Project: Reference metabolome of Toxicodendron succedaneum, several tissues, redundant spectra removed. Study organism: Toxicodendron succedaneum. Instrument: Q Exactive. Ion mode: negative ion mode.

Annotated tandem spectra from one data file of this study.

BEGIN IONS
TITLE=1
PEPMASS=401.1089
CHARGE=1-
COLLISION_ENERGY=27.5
59.014 29 C2H3O2-
71.014 21 C3H3O2-
73.030 11 C3H5O2-
81.035 4 C5H5O-
85.029 10 C4H5O2-
89.024 16 C3H5O3-
95.014 4 C5H3O2-
97.030 4 C5H5O2-
101.024 10 C4H5O3-
103.040 5 C4H7O3-
108.022 81 C6H4O2-•
109.030 59 C6H5O2-
113.025 6 C5H5O3-
119.035 6 C4H7O4-
123.045 11 C7H7O2-
152.011 62 C7H4O4-•
153.019 25 C7H5O4-
161.046 4 C6H9O5-
221.118 65 C13H17O3-
222.122 5
383.098 5 C17H19O10- (H2O lost)
401.109 100 precursor
END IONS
Composition C17H21O11-; not identified further. Class: Organooxygen compounds.

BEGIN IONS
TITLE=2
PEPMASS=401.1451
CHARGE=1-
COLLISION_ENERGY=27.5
59.014 6 C2H3O2-
71.014 5 C3H3O2-
85.030 4 C4H5O2-
99.009 4 C4H3O3-
123.009 12
124.017 26 C6H4O3-•
125.025 15 C6H5O3-
139.004 6
139.040 79 C7H7O3-
140.012 5
140.043 4
151.004 9
168.007 5
169.014 17 C7H5O5-
177.055 4 C10H9O3-
180.043 5
195.067 8 C10H11O4-
211.025 4 C9H7O6-
239.056 41 C11H11O6-
239.091 6
240.060 4
401.145 100 precursor
END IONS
C18H25O10- fits the precursor and fragments; [M-H]- of C18H26O10. Structure not assigned.

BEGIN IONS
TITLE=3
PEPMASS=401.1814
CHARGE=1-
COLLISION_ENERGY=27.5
59.014 14 C2H3O2-
71.014 7 C3H3O2-
89.024 6 C3H5O3-
101.025 4 C4H5O3-
113.025 4 C5H5O3-
153.128 9 C10H17O-
177.128 6 C12H17O-
195.139 100 C12H19O2-
196.142 7
197.118 9 C11H17O3-
239.129 79 C13H19O4-
240.132 7
327.218 6
END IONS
Ion C19H29O9-, likely [M-H]- of C19H30O9; structure open.

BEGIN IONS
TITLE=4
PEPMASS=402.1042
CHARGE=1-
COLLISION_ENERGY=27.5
59.014 5 C2H3O2-
71.014 11 C3H3O2-
73.029 4 C3H5O2-
83.014 2 C4H3O2-
85.030 5 C4H5O2-
95.014 3 C5H3O2-
101.025 6 C4H5O3-
107.014 7
111.009 3 C5H3O3-
113.025 4 C5H5O3-
123.009 18
125.025 29 C6H5O3-
139.004 7
140.012 4 C6H4O4-•
141.019 2 C6H5O4-
151.004 14
168.006 4 C7H4O5-•
169.014 35 C7H5O5-
211.025 4 C9H7O6-
271.046 5 C11H11O8-
313.057 3 C13H13O9- (C3H7NO2 lost)
402.104 100 precursor
END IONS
Ion C16H20NO11-, likely [M-H]- of C16H21NO11; structure open.

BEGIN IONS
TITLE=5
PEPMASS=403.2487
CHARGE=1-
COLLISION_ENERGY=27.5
61.988 36
93.035 8 C6H5O-
108.022 7
122.037 43 C7H6O2-•
124.053 9
135.045 59 C8H7O2-
136.016 12 C7H4O3-•
261.149 8 C16H21O3-
263.164 24
287.165 9 C18H23O3-
289.180 9 C18H25O3-
305.176 11 C18H25O4- (C6H10O lost)
341.211 12
353.212 63 C23H29O3- (CH6O2 lost)
354.215 10
355.189 9
359.223 70 C22H31O4- (C2H4O lost)
360.226 10
367.228 9 C24H31O3- (2 H2O lost)
370.215 13 C23H30O4-•
385.238 100 C24H33O4- (H2O lost)
386.241 19
END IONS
Composition C24H35O5-; not identified further.

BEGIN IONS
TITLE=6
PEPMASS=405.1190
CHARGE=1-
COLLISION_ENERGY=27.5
59.014 20
69.035 54
71.014 14
79.019 30 C5H3O-
85.029 8
95.014 13
97.030 28
101.024 10
107.014 67
108.022 47 C6H4O2-•
109.030 8
123.009 18
125.024 54
151.004 75
153.019 18 C7H5O4-
163.040 10 C9H7O3-
177.019 13 C9H5O4-
199.076 24
242.058 100 C14H10O4-•
243.065 58
297.060 17
405.122 19 precursor
END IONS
Level 3: C20H22O9 | [M-H]- | trichocarpin or isomer | O=C(OCc1ccccc1)c1cc(O)ccc1OC1OC(CO)C(O)C(O)C1O

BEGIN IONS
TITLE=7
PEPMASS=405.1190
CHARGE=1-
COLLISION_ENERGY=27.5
59.014 20
69.035 54
71.014 14
79.019 30 C5H3O-
85.029 8
95.014 13
97.030 28
101.024 10
107.014 67
108.022 47 C6H4O2-•
109.030 8
123.009 18
125.024 54
151.004 75
153.019 18 C7H5O4-
163.040 10 C9H7O3-
177.019 13 C9H5O4-
199.076 24
242.058 100 C14H10O4-•
243.065 58
297.060 17
405.122 19 precursor
END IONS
Tentative: trichocarpin (C20H22O9, [M-H]-), O=C(OCc1ccccc1)c1cc(O)ccc1OC1OC(CO)C(O)C(O)C1O, or a close isomer. Compound class: Organooxygen compounds.

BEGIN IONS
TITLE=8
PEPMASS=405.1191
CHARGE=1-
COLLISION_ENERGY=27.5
91.019 16
108.022 20 C6H4O2-•
123.009 6
135.009 15
137.024 5
152.011 18 C7H4O4-•
243.066 100 C14H11O4-
244.070 10
405.119 5 precursor
END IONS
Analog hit: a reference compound | O=C(Cc1ccccc1)c1ccc(OC2OC(CO)C(O)C(O)C2O)cc1O | [M-H]- | delta +15.9949 | +O. That gives C20H22O9 ([M-H]-). Likely change: an extra oxygen (hydroxylated or oxidized form). The formula is firmer than the structure.

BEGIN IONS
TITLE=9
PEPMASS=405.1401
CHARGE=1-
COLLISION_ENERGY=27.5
59.014 20 C2H3O2-
61.988 27
71.014 13 C3H3O2-
87.009 6 C3H3O3-
101.024 7 C4H5O3-
113.025 5 C5H5O3-
123.009 12
125.024 20 C6H5O3-
139.004 5
151.004 11
164.011 5
165.019 31 C8H5O4-
169.014 24 C7H5O5-
177.019 11 C9H5O4-
179.035 50 C9H7O4-
180.043 31 C9H8O4-•
194.058 19 C10H10O4-•
195.066 100 C10H11O4-
196.070 5
225.077 17 C11H13O5-
301.000 6
357.117 6
END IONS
Composition C17H25O11-; not identified further.

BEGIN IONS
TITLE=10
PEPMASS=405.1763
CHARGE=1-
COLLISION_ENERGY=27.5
59.014 100 C2H3O2-
71.014 33 C3H3O2-
73.029 19 C3H5O2-
83.014 6 C4H3O2-
85.030 7 C4H5O2-
89.024 19 C3H5O3-
101.024 23 C4H5O3-
113.025 11 C5H5O3-
119.035 6 C4H7O4-
125.024 5 C6H5O3-
143.035 8 C6H7O4-
161.045 7 C6H9O5-
201.113 8 C10H17O4-
345.155 21 C16H25O8- (C2H4O2 lost)
363.166 18 C16H27O9- (C2H2O lost)
405.177 7 precursor
END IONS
Composition C18H29O10-; not identified further.

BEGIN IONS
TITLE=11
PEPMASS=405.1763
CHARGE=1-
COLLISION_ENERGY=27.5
59.014 29 C2H3O2-
71.014 15 C3H3O2-
73.030 5 C3H5O2-
85.030 4 C4H5O2-
89.024 17 C3H5O3-
101.025 8 C4H5O3-
113.025 7 C5H5O3-
119.035 6 C4H7O4-
181.123 26 C11H17O2-
225.113 100 C12H17O4-
226.117 9
405.176 27 precursor
END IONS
Composition C18H29O10-; not identified further. Class: Fatty Acyls.

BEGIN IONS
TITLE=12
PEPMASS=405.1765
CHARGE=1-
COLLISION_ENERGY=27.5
58.006 4
59.014 89 C2H3O2-
71.014 54 C3H3O2-
73.030 7 C3H5O2-
85.030 9 C4H5O2-
87.009 4 C3H3O3-
89.025 58 C3H5O3-
101.024 27 C4H5O3-
113.025 19 C5H5O3-
119.035 27 C4H7O4-
119.050 4
163.113 4 C11H15O-
179.056 6 C6H11O6-
181.124 26
225.113 100 C12H17O4-
225.136 5
226.117 5
243.123 14 C12H19O5-
405.175 49 precursor
END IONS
Level 3: related to the [M-H]- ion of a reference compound, CC1=C(COC2OC(CO)C(O)C(O)C2O)C(C(CO)C(=O)O)CC1, with +C2H4O (+44.0262 Da). Formula C18H30O10, [M-H]-. The link is tentative.
